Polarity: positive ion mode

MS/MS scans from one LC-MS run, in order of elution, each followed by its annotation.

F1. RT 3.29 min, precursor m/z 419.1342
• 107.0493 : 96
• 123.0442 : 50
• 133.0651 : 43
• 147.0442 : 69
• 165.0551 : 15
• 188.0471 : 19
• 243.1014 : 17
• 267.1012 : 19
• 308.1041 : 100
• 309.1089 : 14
Likely formula C21H22O9 ([M+H]+, ion C21H23O9+).
Annotated peaks: m/z 107.0493 C7H7O+; m/z 123.0442 C7H7O2+; m/z 133.0651 C9H9O+; m/z 147.0442 C9H7O2+; m/z 165.0551 C9H9O3+; m/z 188.0471 C11H8O3+•; m/z 243.1014 C15H15O3+; m/z 267.1012 C17H15O3+; m/z 308.1041 C19H16O4+•
Ranked candidates for C21H22O9 [M+H]+: Equol 7-O-glucuronide, O=C(O)C1OC(Oc2ccc3c(c2)OCC(c2ccc(O)cc2)C3)C(O)C(O)C1O (0.48); Equol 4'-O-glucuronide, O=C(O)C1OC(Oc2ccc(C3COc4cc(O)ccc4C3)cc2)C(O)C(O)C1O (0.11); other (0.41)

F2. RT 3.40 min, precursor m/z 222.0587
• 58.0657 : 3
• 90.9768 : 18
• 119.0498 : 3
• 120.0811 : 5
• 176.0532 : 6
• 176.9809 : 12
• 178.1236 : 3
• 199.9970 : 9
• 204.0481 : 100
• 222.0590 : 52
Ion formula C11H12NO2S+; adduct and structure open.
Annotated peaks: m/z 120.0811 C8H10N+; m/z 176.0532 C10H10NS+ (CH2O2 lost); m/z 204.0481 C11H10NOS+ (H2O lost); m/z 222.0590 C11H12NO2S+ precursor
Ranked candidates for C11H11NO2S [M+H]+: 4-(1,3-benzothiazol-2-yl)butanoic acid, O=C(O)CCCc1nc2ccccc2s1 (0.25); other (0.75)

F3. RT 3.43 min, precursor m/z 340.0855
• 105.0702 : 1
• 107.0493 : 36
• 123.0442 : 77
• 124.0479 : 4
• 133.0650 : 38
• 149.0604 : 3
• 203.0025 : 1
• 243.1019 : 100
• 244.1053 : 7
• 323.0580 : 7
Likely formula C15H14O6S ([M+NH4]+, ion C15H18NO6S+).
Annotated peaks: m/z 107.0493 C7H7O+; m/z 123.0442 C7H7O2+; m/z 133.0650 C9H9O+; m/z 243.1019 C15H15O3+ (H3NO3S lost); m/z 323.0580 C15H15O6S+ (NH3 lost)
Ranked candidates for C15H14O6S [M+NH4]+: O=S(=O)(O)Oc1ccc(C2COc3cc(O)ccc3C2)cc1 (0.24); O=S(=O)(O)Oc1cccc(C2COc3cc(O)ccc3C2)c1 (in silico) (0.03); O=S(=O)(O)Oc1ccc2c(c1)OCC(c1ccc(O)cc1)C2 (in silico) (0.03); other (0.70)

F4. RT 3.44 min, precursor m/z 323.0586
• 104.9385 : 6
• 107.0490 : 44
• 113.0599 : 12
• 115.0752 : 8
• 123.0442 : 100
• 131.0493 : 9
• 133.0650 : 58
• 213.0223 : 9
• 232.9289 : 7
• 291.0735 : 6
Likely formula C15H14O6S ([M+H]+, ion C15H15O6S+).
Annotated peaks: m/z 107.0490 C7H7O+; m/z 113.0599 C6H9O2+; m/z 123.0442 C7H7O2+; m/z 131.0493 C9H7O+; m/z 133.0650 C9H9O+; m/z 213.0223 C9H9O4S+
Ranked candidates for C15H14O6S [M+H]+: O=S(=O)(O)Oc1ccc(C2COc3cc(O)ccc3C2)cc1 (0.31); other (0.69)

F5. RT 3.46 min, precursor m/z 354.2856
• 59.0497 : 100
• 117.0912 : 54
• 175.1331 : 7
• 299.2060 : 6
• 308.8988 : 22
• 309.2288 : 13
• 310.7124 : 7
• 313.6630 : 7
Likely formula C17H36O6 ([M+NH4]+, ion C17H40NO6+). Likely class: Organooxygen compounds.
Annotated peaks: m/z 59.0497 C3H7O+; m/z 117.0912 C6H13O2+; m/z 175.1331 C9H19O3+; m/z 309.2288 C15H33O6+ (C2H7N lost)
Ranked candidates for C17H36O6 [M+NH4]+: CCOCC(C)OCC(C)OCC(C)OCC(C)OCC(C)O (0.46); CCOC(C)COC(C)COC(C)COC(C)COC(C)CO (0.29); other (0.25)

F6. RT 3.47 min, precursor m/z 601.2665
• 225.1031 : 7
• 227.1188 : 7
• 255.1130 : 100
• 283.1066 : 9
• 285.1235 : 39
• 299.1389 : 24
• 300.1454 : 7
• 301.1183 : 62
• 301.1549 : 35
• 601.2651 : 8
Likely formula C33H36N4O7 ([M+H]+, ion C33H37N4O7+).
Annotated peaks: m/z 225.1031 C14H13N2O+; m/z 227.1188 C14H15N2O+; m/z 255.1130 C15H15N2O2+; m/z 285.1235 C16H17N2O3+; m/z 299.1389 C17H19N2O3+; m/z 300.1454 C14H22NO6+; m/z 301.1183 C16H17N2O4+; m/z 301.1549 C17H21N2O3+; m/z 601.2651 C33H37N4O7+ precursor

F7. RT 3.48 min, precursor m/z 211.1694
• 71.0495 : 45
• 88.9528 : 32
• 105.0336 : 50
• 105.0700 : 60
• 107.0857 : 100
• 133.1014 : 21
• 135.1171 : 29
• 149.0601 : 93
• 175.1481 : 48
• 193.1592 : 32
Likely formula C13H22O2 ([M+H]+, ion C13H23O2+).
Annotated peaks: m/z 71.0495 C4H7O+; m/z 105.0700 C8H9+; m/z 107.0857 C8H11+; m/z 133.1014 C10H13+ (C3H10O2 lost); m/z 135.1171 C10H15+ (C3H8O2 lost); m/z 175.1481 C13H19+ (2 H2O lost); m/z 193.1592 C13H21O+ (H2O lost)

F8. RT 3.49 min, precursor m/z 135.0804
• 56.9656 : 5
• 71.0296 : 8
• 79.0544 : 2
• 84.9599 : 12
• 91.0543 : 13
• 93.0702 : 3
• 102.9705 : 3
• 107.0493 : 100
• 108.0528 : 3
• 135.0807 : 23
Ion formula C9H11O+; adduct and structure open.
Annotated peaks: m/z 91.0543 C7H7+ (C2H4O lost); m/z 107.0493 C7H7O+ (C2H4 lost); m/z 135.0807 C9H11O+ precursor

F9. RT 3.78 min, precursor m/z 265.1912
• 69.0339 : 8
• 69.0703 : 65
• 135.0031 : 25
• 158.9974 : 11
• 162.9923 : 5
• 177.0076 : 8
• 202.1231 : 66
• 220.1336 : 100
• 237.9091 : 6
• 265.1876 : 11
Ion formula C15H25N2O2+; adduct and structure open.
Annotated peaks: m/z 69.0339 C4H5O+; m/z 69.0703 C5H9+; m/z 202.1231 C13H16NO+ (C2H9NO lost); m/z 220.1336 C13H18NO2+ (C2H7N lost)

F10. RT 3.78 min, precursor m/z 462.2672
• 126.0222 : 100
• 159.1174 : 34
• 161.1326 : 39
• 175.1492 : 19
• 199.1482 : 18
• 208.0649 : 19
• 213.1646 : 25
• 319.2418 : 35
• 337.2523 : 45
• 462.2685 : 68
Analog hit: taurohyocholic acid | CC(CCC(=O)NCCS(=O)(=O)O)C1CCC2C3C(O)C(O)C4CC(O)CCC4(C)C3CCC12C | [M+H-2H2O]+ | delta -18.0106 | -H2O. That gives C26H40NO4S+. Treat the relationship as a lead only.
Annotated peaks: m/z 126.0222 C2H8NO3S+; m/z 159.1174 C12H15+; m/z 161.1326 C12H17+; m/z 175.1492 C13H19+; m/z 199.1482 C15H19+; m/z 208.0649 C7H14NO4S+; m/z 213.1646 C16H21+; m/z 319.2418 C24H31+; m/z 337.2523 C24H33O+; m/z 462.2685 C26H40NO4S+ precursor

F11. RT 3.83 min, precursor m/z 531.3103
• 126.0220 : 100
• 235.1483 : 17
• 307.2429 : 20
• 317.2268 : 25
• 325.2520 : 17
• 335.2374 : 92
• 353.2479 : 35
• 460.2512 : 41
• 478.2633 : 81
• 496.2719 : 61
Likely formula C26H43NO7S ([M+NH4]+, ion C26H47N2O7S+).
Annotated peaks: m/z 126.0220 C2H8NO3S+; m/z 325.2520 C23H33O+; m/z 460.2512 C26H38NO4S+ (H9NO3 lost); m/z 478.2633 C26H40NO5S+ (2 H2O + NH3 lost); m/z 496.2719 C26H42NO6S+ (H2O + NH3 lost)
Ranked candidates for C26H43NO7S [M+NH4]+: CC(CCC(=O)NCCS(=O)(=O)O)C1CCC2C3C(=O)C(O)C4CC(O)CCC4(C)C3CCC12C (in silico) (0.14); 7-oxo-taurodeoxycholate, CC(CCC(=O)NCCS(=O)(=O)O)C1CCC2C3C(=O)CC4CC(O)CCC4(C)C3CC(O)C12C (0.14); other (0.72)

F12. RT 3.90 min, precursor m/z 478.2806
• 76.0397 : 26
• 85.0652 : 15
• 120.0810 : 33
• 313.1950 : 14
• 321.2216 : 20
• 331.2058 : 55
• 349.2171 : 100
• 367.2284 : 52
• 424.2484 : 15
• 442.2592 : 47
Likely formula C26H39NO7 ([M+H]+, ion C26H40NO7+).
Annotated peaks: m/z 76.0397 C2H6NO2+; m/z 85.0652 C5H9O+; m/z 120.0810 C8H10N+; m/z 313.1950 C24H25+; m/z 321.2216 C23H29O+; m/z 331.2058 C24H27O+; m/z 349.2171 C24H29O2+; m/z 367.2284 C24H31O3+; m/z 424.2484 C26H34NO4+ (3 H2O lost); m/z 442.2592 C26H36NO5+ (2 H2O lost)

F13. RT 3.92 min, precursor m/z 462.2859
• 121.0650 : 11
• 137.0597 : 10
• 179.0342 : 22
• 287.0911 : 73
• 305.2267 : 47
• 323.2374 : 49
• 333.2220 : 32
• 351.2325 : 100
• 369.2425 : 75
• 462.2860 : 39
Ion formula C26H40NO6+; adduct and structure open.
Annotated peaks: m/z 121.0650 C8H9O+; m/z 137.0597 C8H9O2+; m/z 179.0342 C9H7O4+; m/z 305.2267 C23H29+; m/z 323.2374 C23H31O+; m/z 333.2220 C24H29O+; m/z 351.2325 C24H31O2+; m/z 369.2425 C24H33O3+ (C2H7NO3 lost); m/z 462.2860 C26H40NO6+ precursor

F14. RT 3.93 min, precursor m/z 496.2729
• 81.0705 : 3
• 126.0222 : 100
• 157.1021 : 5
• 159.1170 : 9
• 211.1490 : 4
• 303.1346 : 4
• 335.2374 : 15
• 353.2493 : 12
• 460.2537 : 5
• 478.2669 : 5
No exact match. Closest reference: taurohyocholic acid, CC(CCC(=O)NCCS(=O)(=O)O)C1CCC2C3C(O)C(O)C4CC(O)CCC4(C)C3CCC12C ([M+H-H2O]+ 498.2884), shifted by -2.0157 (-H2). That gives C26H42NO6S+. The scaffold is a hypothesis.
Annotated peaks: m/z 81.0705 C6H9+; m/z 126.0222 C2H8NO3S+; m/z 157.1021 C12H13+; m/z 159.1170 C12H15+; m/z 211.1490 C16H19+; m/z 335.2374 C24H31O+; m/z 353.2493 C24H33O2+; m/z 460.2537 C26H38NO4S+ (2 H2O lost)

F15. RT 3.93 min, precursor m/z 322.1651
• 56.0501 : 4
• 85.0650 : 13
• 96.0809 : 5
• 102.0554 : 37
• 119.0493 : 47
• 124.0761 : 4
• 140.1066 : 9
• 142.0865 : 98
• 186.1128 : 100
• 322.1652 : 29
Likely formula C17H23NO5 ([M+H]+, ion C17H24NO5+).
Annotated peaks: m/z 85.0650 C5H9O+; m/z 96.0809 C6H10N+; m/z 102.0554 C4H8NO2+; m/z 119.0493 C8H7O+; m/z 124.0761 C7H10NO+; m/z 140.1066 C8H14NO+; m/z 142.0865 C7H12NO2+; m/z 186.1128 C9H16NO3+; m/z 322.1652 C17H24NO5+ precursor

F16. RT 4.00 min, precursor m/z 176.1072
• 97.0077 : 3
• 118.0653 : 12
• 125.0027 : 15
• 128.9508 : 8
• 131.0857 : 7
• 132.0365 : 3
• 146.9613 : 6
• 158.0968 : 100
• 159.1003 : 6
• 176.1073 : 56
Ion formula C11H14NO+; adduct and structure open.
Annotated peaks: m/z 118.0653 C8H8N+ (C3H6O lost); m/z 131.0857 C10H11+ (CH3NO lost); m/z 158.0968 C11H12N+ (H2O lost); m/z 176.1073 C11H14NO+ precursor

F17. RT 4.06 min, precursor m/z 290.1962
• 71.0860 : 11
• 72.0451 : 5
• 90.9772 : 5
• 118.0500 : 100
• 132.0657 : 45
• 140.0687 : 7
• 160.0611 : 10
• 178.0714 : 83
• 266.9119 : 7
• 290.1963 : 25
Likely formula C14H27NO5 ([M+H]+, ion C14H28NO5+). Likely class: Carboxylic acids and derivatives.
Annotated peaks: m/z 71.0860 C5H11+; m/z 72.0451 C3H6NO+; m/z 118.0500 C4H8NO3+; m/z 132.0657 C5H10NO3+; m/z 160.0611 C6H10NO4+; m/z 178.0714 C6H12NO5+; m/z 290.1963 C14H28NO5+ precursor

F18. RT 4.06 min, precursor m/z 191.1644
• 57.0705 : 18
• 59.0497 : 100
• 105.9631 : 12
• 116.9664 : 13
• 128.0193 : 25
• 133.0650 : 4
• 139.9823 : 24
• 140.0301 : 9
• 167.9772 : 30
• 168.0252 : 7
Likely formula C10H22O3 ([M+H]+, ion C10H23O3+).
Annotated peaks: m/z 57.0705 C4H9+; m/z 59.0497 C3H7O+
Ranked candidates for C10H22O3 [M+H]+: 1-(1-butoxypropan-2-yloxy)propan-2-ol, CCCCOCC(C)OCC(C)O (0.13); 3-(3-butoxypropoxy)propan-1-ol, CCCCOCCCOCCCO (in silico) (0.05); 2-(2-butoxypropoxy)propan-1-ol, CCCCOC(C)COC(C)CO (0.03); other (0.79)

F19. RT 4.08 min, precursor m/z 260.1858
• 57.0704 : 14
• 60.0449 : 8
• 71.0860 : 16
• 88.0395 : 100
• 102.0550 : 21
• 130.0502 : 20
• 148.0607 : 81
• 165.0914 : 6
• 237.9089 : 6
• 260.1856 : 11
Ion formula C13H26NO4+; adduct and structure open. Likely class: Carboxylic acids and derivatives.
Annotated peaks: m/z 57.0704 C4H9+; m/z 60.0449 C2H6NO+; m/z 71.0860 C5H11+; m/z 88.0395 C3H6NO2+; m/z 102.0550 C4H8NO2+; m/z 130.0502 C5H8NO3+; m/z 148.0607 C5H10NO4+; m/z 165.0914 C10H13O2+ (C3H13NO2 lost); m/z 260.1856 C13H26NO4+ precursor

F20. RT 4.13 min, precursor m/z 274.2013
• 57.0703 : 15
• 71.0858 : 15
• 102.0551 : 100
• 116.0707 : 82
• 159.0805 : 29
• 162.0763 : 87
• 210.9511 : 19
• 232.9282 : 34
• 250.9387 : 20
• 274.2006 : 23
Likely formula C14H27NO4 ([M+H]+, ion C14H28NO4+).
Annotated peaks: m/z 57.0703 C4H9+; m/z 71.0858 C5H11+; m/z 102.0551 C4H8NO2+; m/z 116.0707 C5H10NO2+; m/z 162.0763 C6H12NO4+; m/z 274.2006 C14H28NO4+ precursor

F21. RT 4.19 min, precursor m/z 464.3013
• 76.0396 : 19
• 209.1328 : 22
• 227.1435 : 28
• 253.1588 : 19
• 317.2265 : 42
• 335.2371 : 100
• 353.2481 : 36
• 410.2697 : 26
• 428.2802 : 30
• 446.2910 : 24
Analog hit: glycocholic acid | CC(CCC(=O)NCC(=O)O)C1CCC2C3C(O)CC4CC(O)CCC4(C)C3CC(O)C12C | [M+H]+ | delta -2.0157 | -H2. Formula C26H41NO6, [M+H]+. Treat the relationship as a lead only.
Annotated peaks: m/z 76.0396 C2H6NO2+; m/z 209.1328 C16H17+; m/z 227.1435 C16H19O+; m/z 253.1588 C18H21O+; m/z 317.2265 C24H29+; m/z 335.2371 C24H31O+; m/z 353.2481 C24H33O2+; m/z 410.2697 C26H36NO3+ (3 H2O lost); m/z 428.2802 C26H38NO4+ (2 H2O lost); m/z 446.2910 C26H40NO5+ (H2O lost)

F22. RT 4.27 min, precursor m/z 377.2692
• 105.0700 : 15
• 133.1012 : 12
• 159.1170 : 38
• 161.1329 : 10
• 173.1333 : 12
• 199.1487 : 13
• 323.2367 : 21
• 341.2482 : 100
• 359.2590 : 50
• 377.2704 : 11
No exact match. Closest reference: Carda-5,20(22)-dienolide, 3,14-dihydroxy-, (3beta,9xi)-, CC12CCC(O)CC1=CCC1C2CCC2(C)C(C3=CC(=O)OC3)CCC12O ([M+H]+ 373.2373), shifted by +4.0313 (+H4). That gives C23H36O4 ([M+H]+). Treat the relationship as a lead only.
Annotated peaks: m/z 105.0700 C8H9+; m/z 133.1012 C10H13+; m/z 159.1170 C12H15+; m/z 161.1329 C12H17+; m/z 173.1333 C13H17+; m/z 199.1487 C15H19+; m/z 323.2367 C23H31O+ (3 H2O lost); m/z 341.2482 C23H33O2+ (2 H2O lost); m/z 359.2590 C23H35O3+ (H2O lost); m/z 377.2704 C23H37O4+ precursor

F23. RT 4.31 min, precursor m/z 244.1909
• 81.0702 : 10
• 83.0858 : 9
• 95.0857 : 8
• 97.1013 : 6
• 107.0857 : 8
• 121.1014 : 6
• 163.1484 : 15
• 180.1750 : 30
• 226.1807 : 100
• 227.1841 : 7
Likely formula C13H25NO3 ([M+H]+, ion C13H26NO3+). Likely class: Fatty Acyls.
Annotated peaks: m/z 81.0702 C6H9+; m/z 83.0858 C6H11+; m/z 95.0857 C7H11+; m/z 97.1013 C7H13+; m/z 107.0857 C8H11+; m/z 121.1014 C9H13+; m/z 163.1484 C12H19+ (CH7NO3 lost); m/z 180.1750 C12H22N+ (CH2O2 + H2O lost); m/z 226.1807 C13H24NO2+ (H2O lost)
Ranked candidates for C13H25NO3 [M+H]+: 13-amino-13-oxotridecanoic acid, NC(=O)CCCCCCCCCCCC(=O)O (in silico) (0.21); other (0.79)

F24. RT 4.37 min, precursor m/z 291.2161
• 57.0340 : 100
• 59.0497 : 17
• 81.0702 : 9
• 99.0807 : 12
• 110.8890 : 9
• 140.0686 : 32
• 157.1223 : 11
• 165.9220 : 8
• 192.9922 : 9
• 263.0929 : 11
Likely formula C15H30O5 ([M+H]+, ion C15H31O5+).
Annotated peaks: m/z 57.0340 C3H5O+; m/z 59.0497 C3H7O+; m/z 81.0702 C6H9+; m/z 99.0807 C6H11O+; m/z 157.1223 C9H17O2+
Ranked candidates for C15H30O5 [M+H]+: C=CCOCC(C)OCC(C)OCC(C)OCC(C)O (0.30); 2-[2-[2-(2-prop-2-enoxypropoxy)propoxy]propoxy]propan-1-ol, C=CCOC(C)COC(C)COC(C)COC(C)CO (0.12); other (0.58)

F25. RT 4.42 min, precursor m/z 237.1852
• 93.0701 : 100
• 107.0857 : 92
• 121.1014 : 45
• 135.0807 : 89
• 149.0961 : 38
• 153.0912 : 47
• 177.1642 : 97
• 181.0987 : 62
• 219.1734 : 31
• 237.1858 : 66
Ion formula C15H25O2+; adduct and structure open.
Annotated peaks: m/z 93.0701 C7H9+; m/z 107.0857 C8H11+; m/z 121.1014 C9H13+; m/z 135.0807 C9H11O+; m/z 149.0961 C10H13O+ (C5H12O lost); m/z 153.0912 C9H13O2+ (C6H12 lost); m/z 177.1642 C13H21+ (C2H4O2 lost); m/z 237.1858 C15H25O2+ precursor

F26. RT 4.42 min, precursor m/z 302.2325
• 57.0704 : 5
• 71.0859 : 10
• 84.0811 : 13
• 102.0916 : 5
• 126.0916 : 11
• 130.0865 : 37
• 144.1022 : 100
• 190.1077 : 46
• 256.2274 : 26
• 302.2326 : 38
Likely formula C16H31NO4 ([M+H]+, ion C16H32NO4+). Likely class: Carboxylic acids and derivatives.
Annotated peaks: m/z 57.0704 C4H9+; m/z 71.0859 C5H11+; m/z 84.0811 C5H10N+; m/z 102.0916 C5H12NO+; m/z 126.0916 C7H12NO+; m/z 130.0865 C6H12NO2+; m/z 144.1022 C7H14NO2+; m/z 190.1077 C8H16NO4+; m/z 256.2274 C15H30NO2+ (CH2O2 lost); m/z 302.2326 C16H32NO4+ precursor

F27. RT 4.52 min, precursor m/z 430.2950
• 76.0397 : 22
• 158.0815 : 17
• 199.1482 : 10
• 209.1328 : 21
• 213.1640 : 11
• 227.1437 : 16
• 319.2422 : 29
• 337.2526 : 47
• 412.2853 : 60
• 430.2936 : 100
Ion formula C26H40NO4+; adduct and structure open. Likely class: Steroids and steroid derivatives.
Annotated peaks: m/z 76.0397 C2H6NO2+; m/z 158.0815 C7H12NO3+; m/z 199.1482 C15H19+; m/z 209.1328 C16H17+; m/z 213.1640 C16H21+; m/z 227.1437 C16H19O+; m/z 319.2422 C24H31+; m/z 337.2526 C24H33O+ (C2H7NO3 lost); m/z 412.2853 C26H38NO3+ (H2O lost); m/z 430.2936 C26H40NO4+ precursor

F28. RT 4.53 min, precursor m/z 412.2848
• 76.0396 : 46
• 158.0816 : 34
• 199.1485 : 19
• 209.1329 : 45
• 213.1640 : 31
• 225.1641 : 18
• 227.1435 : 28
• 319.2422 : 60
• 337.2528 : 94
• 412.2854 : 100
Ion formula C26H38NO3+; adduct and structure open.
Annotated peaks: m/z 76.0396 C2H6NO2+; m/z 158.0816 C7H12NO3+; m/z 199.1485 C15H19+; m/z 209.1329 C16H17+; m/z 213.1640 C16H21+; m/z 225.1641 C17H21+; m/z 227.1435 C16H19O+; m/z 319.2422 C24H31+ (C2H7NO3 lost); m/z 337.2528 C24H33O+ (C2H5NO2 lost); m/z 412.2854 C26H38NO3+ precursor

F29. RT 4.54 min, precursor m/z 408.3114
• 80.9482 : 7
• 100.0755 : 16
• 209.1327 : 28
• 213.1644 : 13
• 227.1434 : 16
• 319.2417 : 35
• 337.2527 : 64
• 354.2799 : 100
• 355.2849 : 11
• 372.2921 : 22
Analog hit: a known compound | CC(CCC(=O)OCCN)C1CCC2C3C(O)CC4CC(O)CCC4(C)C3CC(O)C12C | [M+H]+ | delta -44.0262 | -C2H4O. Formula C24H41NO4, [M+H]+. The link is tentative.
Annotated peaks: m/z 100.0755 C5H10NO+; m/z 209.1327 C16H17+; m/z 213.1644 C16H21+; m/z 319.2417 C24H31+ (H11NO4 lost); m/z 337.2527 C24H33O+ (H9NO3 lost); m/z 354.2799 C24H36NO+ (3 H2O lost)

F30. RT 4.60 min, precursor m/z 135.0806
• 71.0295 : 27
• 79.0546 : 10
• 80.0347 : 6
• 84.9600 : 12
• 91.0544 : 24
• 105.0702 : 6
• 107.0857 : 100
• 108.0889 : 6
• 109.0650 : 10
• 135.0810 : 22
Ion formula C9H11O+; adduct and structure open. Possibly formed in the source.
Annotated peaks: m/z 79.0546 C6H7+ (C3H4O lost); m/z 91.0544 C7H7+ (C2H4O lost); m/z 105.0702 C8H9+ (CH2O lost); m/z 107.0857 C8H11+ (CO lost); m/z 109.0650 C7H9O+ (C2H2 lost); m/z 135.0810 C9H11O+ precursor

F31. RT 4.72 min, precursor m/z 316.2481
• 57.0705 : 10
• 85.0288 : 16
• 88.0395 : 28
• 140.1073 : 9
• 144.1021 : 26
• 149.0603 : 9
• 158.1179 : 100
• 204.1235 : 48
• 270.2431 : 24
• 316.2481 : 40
Ion formula C17H34NO4+; adduct and structure open.
Annotated peaks: m/z 57.0705 C4H9+; m/z 85.0288 C4H5O2+; m/z 88.0395 C3H6NO2+; m/z 140.1073 C8H14NO+; m/z 144.1021 C7H14NO2+; m/z 149.0603 C9H9O2+; m/z 158.1179 C8H16NO2+; m/z 204.1235 C9H18NO4+; m/z 270.2431 C16H32NO2+ (CH2O2 lost); m/z 316.2481 C17H34NO4+ precursor

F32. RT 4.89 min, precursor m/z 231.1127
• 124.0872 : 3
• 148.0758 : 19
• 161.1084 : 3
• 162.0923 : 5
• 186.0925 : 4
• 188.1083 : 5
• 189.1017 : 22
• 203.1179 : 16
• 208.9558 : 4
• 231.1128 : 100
Ion formula C13H15N2O2+; adduct and structure open.
Annotated peaks: m/z 148.0758 C9H10NO+ (C4H5NO lost); m/z 161.1084 C10H13N2+ (C3H2O2 lost); m/z 162.0923 C10H12NO+ (C3H3NO lost); m/z 186.0925 C12H12NO+ (CH3NO lost); m/z 188.1083 C12H14NO+ (HNCO lost); m/z 189.1017 C11H13N2O+ (C2H2O lost); m/z 203.1179 C12H15N2O+ (CO lost); m/z 231.1128 C13H15N2O2+ precursor

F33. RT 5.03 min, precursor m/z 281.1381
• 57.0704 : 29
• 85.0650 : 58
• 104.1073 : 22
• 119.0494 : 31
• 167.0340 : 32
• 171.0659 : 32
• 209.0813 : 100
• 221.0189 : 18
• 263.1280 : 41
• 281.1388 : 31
Ion formula C15H21O5+; adduct and structure open.
Annotated peaks: m/z 57.0704 C4H9+; m/z 85.0650 C5H9O+; m/z 119.0494 C8H7O+; m/z 167.0340 C8H7O4+; m/z 171.0659 C8H11O4+; m/z 209.0813 C11H13O4+ (C4H8O lost); m/z 263.1280 C15H19O4+ (H2O lost); m/z 281.1388 C15H21O5+ precursor

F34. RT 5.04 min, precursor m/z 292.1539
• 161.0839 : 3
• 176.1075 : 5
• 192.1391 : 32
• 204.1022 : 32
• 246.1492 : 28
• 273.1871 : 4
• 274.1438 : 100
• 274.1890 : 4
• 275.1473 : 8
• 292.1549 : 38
Likely formula C16H21NO4 ([M+H]+, ion C16H22NO4+).
Annotated peaks: m/z 176.1075 C11H14NO+; m/z 192.1391 C12H18NO+; m/z 204.1022 C12H14NO2+ (C4H8O2 lost); m/z 246.1492 C15H20NO2+ (CH2O2 lost); m/z 274.1438 C16H20NO3+ (H2O lost); m/z 292.1549 C16H22NO4+ precursor

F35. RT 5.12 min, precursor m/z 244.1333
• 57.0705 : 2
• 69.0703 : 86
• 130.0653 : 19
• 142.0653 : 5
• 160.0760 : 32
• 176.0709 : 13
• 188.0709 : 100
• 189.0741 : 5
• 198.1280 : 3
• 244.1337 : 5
Likely formula C15H17NO2 ([M+H]+, ion C15H18NO2+). Likely class: Indoles and derivatives.
Annotated peaks: m/z 69.0703 C5H9+; m/z 130.0653 C9H8N+; m/z 142.0653 C10H8N+; m/z 160.0760 C10H10NO+ (C5H8O lost); m/z 176.0709 C10H10NO2+ (C5H8 lost); m/z 188.0709 C11H10NO2+ (C4H8 lost); m/z 244.1337 C15H18NO2+ precursor
Ranked candidates for C15H17NO2 [M+H]+: Monaprenylindole A, CC(C)=CCc1ccc2c(CC(=O)O)c[nH]c2c1 (0.10); CC(C)=CCOC(=O)Cc1c[nH]c2ccccc12 (in silico) (0.06); other (0.84)

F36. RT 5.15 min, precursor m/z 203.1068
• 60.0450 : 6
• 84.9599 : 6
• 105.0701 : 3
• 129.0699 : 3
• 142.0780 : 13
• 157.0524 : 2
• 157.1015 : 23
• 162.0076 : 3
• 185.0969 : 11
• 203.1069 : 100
Ion formula C13H15O2+; adduct and structure open.
Annotated peaks: m/z 105.0701 C8H9+ (C5H6O2 lost); m/z 129.0699 C10H9+ (C3H6O2 lost); m/z 142.0780 C11H10+•; m/z 157.1015 C12H13+ (CH2O2 lost); m/z 185.0969 C13H13O+ (H2O lost); m/z 203.1069 C13H15O2+ precursor
Ranked candidates for C13H14O2 [M+H]+: Incrustoporin, CCC1C=C(c2ccc(C)cc2)C(=O)O1 (0.05); CC1=C(C)C(c2ccc(C)cc2)OC1=O (in silico) (0.05); other (0.90)

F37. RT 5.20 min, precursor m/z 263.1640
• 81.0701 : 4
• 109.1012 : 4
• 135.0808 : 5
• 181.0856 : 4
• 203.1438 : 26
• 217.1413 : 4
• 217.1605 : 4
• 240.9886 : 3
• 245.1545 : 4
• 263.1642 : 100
Ion formula C16H23O3+; adduct and structure open.
Annotated peaks: m/z 81.0701 C6H9+; m/z 109.1012 C8H13+; m/z 135.0808 C9H11O+; m/z 181.0856 C10H13O3+ (C6H10 lost); m/z 203.1438 C14H19O+ (C2H4O2 lost); m/z 245.1545 C16H21O2+ (H2O lost); m/z 263.1642 C16H23O3+ precursor

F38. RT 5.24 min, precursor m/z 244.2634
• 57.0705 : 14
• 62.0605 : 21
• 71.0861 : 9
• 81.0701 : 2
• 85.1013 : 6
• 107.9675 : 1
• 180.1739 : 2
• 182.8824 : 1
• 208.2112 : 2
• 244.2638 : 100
Likely formula C15H33NO ([M+H]+, ion C15H34NO+).
Annotated peaks: m/z 57.0705 C4H9+; m/z 62.0605 C2H8NO+; m/z 71.0861 C5H11+; m/z 81.0701 C6H9+; m/z 85.1013 C6H13+; m/z 244.2638 C15H34NO+ precursor
Ranked candidates for C15H33NO [M+H]+: 2-(tridecan-2-ylamino)ethanol, CCCCCCCCCCCC(C)NCCO (0.13); other (0.87)
